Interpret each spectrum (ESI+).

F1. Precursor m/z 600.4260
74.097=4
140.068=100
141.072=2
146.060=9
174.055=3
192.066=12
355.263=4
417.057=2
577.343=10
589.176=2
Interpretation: Unknown. Retention time: 364 s.

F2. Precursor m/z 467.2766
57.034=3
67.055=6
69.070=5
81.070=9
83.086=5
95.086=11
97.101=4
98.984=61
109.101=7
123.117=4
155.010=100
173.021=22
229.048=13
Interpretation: Ion formula C22H44O8P+; adduct and structure open. Likely class: Glycerophospholipids. Retention time: 367 s.
Peak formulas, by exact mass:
- 67.055 C5H7+
- 69.070 C5H9+
- 81.070 C6H9+
- 83.086 C6H11+
- 95.086 C7H11+
- 97.101 C7H13+
- 98.984 H4O4P+
- 109.101 C8H13+
- 123.117 C9H15+
- 155.010 C3H8O5P+
- 173.021 C3H10O6P+
- 229.048 C6H14O7P+

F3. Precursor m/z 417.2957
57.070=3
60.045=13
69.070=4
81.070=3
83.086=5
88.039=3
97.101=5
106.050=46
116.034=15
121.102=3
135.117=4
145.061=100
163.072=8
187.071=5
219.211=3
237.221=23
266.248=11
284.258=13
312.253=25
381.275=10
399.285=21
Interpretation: C21H41N2O6+; most likely C21H40N2O6 as [M+H]+. No structure assigned. Likely class: Carboxylic acids and derivatives. Retention time: 362 s.
Candidates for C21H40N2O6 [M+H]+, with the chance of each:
- CCCCCCCCCCCCCC(O)CC(=O)NCC(=O)NC(CO)C(=O)O (in silico), p=0.15
- CC(C)CCCCCCCCCCC(O)CC(=O)NCC(=O)NC(CO)C(=O)O (in silico), p=0.06
- other, p=0.79
Peak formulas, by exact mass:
- 60.045 C2H6NO+
- 83.086 C6H11+
- 97.101 C7H13+
- 106.050 C3H8NO3+
- 116.034 C4H6NO3+
- 135.117 C10H15+
- 145.061 C5H9N2O3+
- 163.072 C5H11N2O4+
- 187.071 C7H11N2O4+
- 237.221 C16H29O+ (C5H12N2O5 lost)
- 266.248 C17H32NO+ (C4H9NO5 lost)
- 284.258 C17H34NO2+ (C4H7NO4 lost)
- 312.253 C18H34NO3+ (C3H7NO3 lost)
- 381.275 C21H37N2O4+ (2 H2O lost)
- 399.285 C21H39N2O5+ (H2O lost)

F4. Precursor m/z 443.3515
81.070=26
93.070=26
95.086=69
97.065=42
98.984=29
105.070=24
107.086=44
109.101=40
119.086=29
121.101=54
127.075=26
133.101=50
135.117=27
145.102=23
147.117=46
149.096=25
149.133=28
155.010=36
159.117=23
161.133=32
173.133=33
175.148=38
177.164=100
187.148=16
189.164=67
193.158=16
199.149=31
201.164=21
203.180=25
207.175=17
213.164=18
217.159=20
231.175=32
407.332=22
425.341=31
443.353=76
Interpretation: Level 3: related to the [M+H]+ ion of 22-Hydoxy-2-hopen-1-one, CC(C)(O)C1CCC2(C)C1CCC1(C)C2CCC2C3(C)C(=O)C=CC(C)(C)C3CCC21C, with +O -CH2 (+1.9793 Da). Ion C29H47O3+, neutral C29H46O3. The formula is firmer than the structure. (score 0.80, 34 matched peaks). Retention time: 362 s.
Peak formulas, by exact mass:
- 81.070 C6H9+
- 93.070 C7H9+
- 95.086 C7H11+
- 97.065 C6H9O+
- 105.070 C8H9+
- 107.086 C8H11+
- 109.101 C8H13+
- 119.086 C9H11+
- 121.101 C9H13+
- 127.075 C7H11O2+
- 133.101 C10H13+
- 135.117 C10H15+
- 145.102 C11H13+
- 147.117 C11H15+
- 149.096 C10H13O+
- 149.133 C11H17+
- 159.117 C12H15+
- 161.133 C12H17+
- 173.133 C13H17+
- 175.148 C13H19+
- 177.164 C13H21+
- 187.148 C14H19+
- 189.164 C14H21+
- 193.158 C13H21O+
- 199.149 C15H19+
- 201.164 C15H21+
- 203.180 C15H23+
- 213.164 C16H21+
- 217.159 C15H21O+
- 407.332 C29H43O+ (2 H2O lost)
- 425.341 C29H45O2+ (H2O lost)
- 443.353 C29H47O3+ precursor

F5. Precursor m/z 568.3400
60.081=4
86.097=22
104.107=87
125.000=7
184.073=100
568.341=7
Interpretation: Level 3: LPC 22:6 | C30H50NO7P | [M+H]+. Retention time: 362 s.
Peak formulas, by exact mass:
- 86.097 C5H12N+
- 104.107 C5H14NO+
- 125.000 C2H6O4P+
- 184.073 C5H15NO4P+
- 568.341 C30H51NO7P+ precursor
